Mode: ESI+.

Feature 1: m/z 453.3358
95.0862 (29, C7H11+), 107.0859 (41, C8H11+), 133.1002 (35), 135.1171 (164, C10H15+), 149.1323 (68, C11H17+), 161.1326 (97, C12H17+), 175.1480 (51, C13H19+), 179.1425 (44, C12H19O+), 189.1638 (63, C14H21+), 191.1792 (44, C14H23+), 203.1438 (65, C14H19O+), 207.1380 (65, C13H19O2+), 217.1585 (49, C15H21O+), 235.1147 (35), 299.2001 (86, C20H27O2+ (C10H18O lost)), 313.2154 (58, C21H29O2+ (C9H16O lost)), 325.2166 (41, C22H29O2+ (C8H16O lost)), 337.2127 (47), 339.2290 (41), 351.2287 (33), 360.0587 (35), 389.3205 (114, C29H41+ (CH2O2 + H2O lost)), 407.3305 (337, C29H43O+ (CH2O2 lost)), 435.3262 (405, C30H43O2+ (H2O lost)), 453.3370 (999, precursor)
Which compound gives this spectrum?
Composition C30H45O3+; not identified further. Likely class: Prenol lipids. (p = 1.00). Retention 339 s.

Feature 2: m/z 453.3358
95.0862 (52, C7H11+), 107.0857 (65, C8H11+), 113.0037 (36), 119.0854 (35, C9H11+), 121.1009 (28, C9H13+), 135.1167 (138, C10H15+), 149.1323 (79, C11H17+), 151.1477 (32, C11H19+), 153.0019 (24), 161.1326 (106, C12H17+), 163.1482 (49, C12H19+), 175.1481 (72, C13H19+), 177.1630 (46, C13H21+), 179.1431 (48, C12H19O+), 189.1643 (71, C14H21+), 191.1785 (36), 203.1441 (64, C14H19O+), 207.1373 (48, C13H19O2+), 217.1582 (29, C15H21O+), 257.1902 (30, C18H25O+ (C12H20O2 lost)), 285.1794 (27), 287.2016 (52, C19H27O2+ (C11H18O lost)), 299.2012 (132, C20H27O2+ (C10H18O lost)), 313.2162 (35, C21H29O2+ (C9H16O lost)), 325.2153 (54, C22H29O2+ (C8H16O lost)), 351.2336 (27, C24H31O2+ (C6H14O lost)), 379.2592 (37), 389.3204 (118, C29H41+ (CH2O2 + H2O lost)), 407.3301 (322, C29H43O+ (CH2O2 lost)), 435.3263 (347, C30H43O2+ (H2O lost)), 453.3360 (999, precursor)
What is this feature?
Composition C30H45O3+; not identified further. (p = 1.00). Retention 340 s.

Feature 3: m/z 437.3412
81.0703 (57, C6H9+), 95.0860 (112, C7H11+), 109.1011 (72, C8H13+), 119.0857 (54, C9H11+), 121.1013 (41, C9H13+), 123.1170 (50, C9H15+), 133.1014 (35, C10H13+), 137.1320 (56, C10H17+), 145.1006 (32, C11H13+), 147.1167 (56, C11H15+), 149.1323 (65, C11H17+), 161.1329 (34, C12H17+), 163.1477 (137, C12H19+), 175.1479 (97, C13H19+), 177.1638 (67, C13H21+), 189.1642 (107, C14H21+), 191.1791 (131, C14H23+), 201.1634 (174, C15H21+), 203.1792 (233, C15H23+), 215.1788 (99, C16H23+), 217.1953 (67, C16H25+), 229.1945 (81, C17H25+), 243.2098 (70, C18H27+ (C12H18O2 lost)), 247.1681 (32), 255.2105 (62, C19H27+ (C11H18O2 lost)), 285.1845 (142, C19H25O2+ (C11H20 lost)), 295.2396 (32), 299.1990 (76), 313.2143 (54), 336.9739 (58), 337.0134 (57), 339.2310 (58, C23H31O2+ (C7H14 lost)), 367.2592 (34), 391.3346 (383, C29H43+ (CH2O2 lost)), 427.1322 (35), 437.3409 (999, precursor)
What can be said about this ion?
Composition C30H45O2+; not identified further. Likely class: Prenol lipids. (p = 1.00). Retention 345 s.

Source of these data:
Organism or sample type: Pereskia grandifolia
Acquired on: Orbitrap Fusion
Study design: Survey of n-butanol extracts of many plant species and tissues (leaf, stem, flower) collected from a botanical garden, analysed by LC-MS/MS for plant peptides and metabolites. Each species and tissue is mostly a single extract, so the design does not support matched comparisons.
Material: stem
Setting: botanical garden, adult live plants
Study: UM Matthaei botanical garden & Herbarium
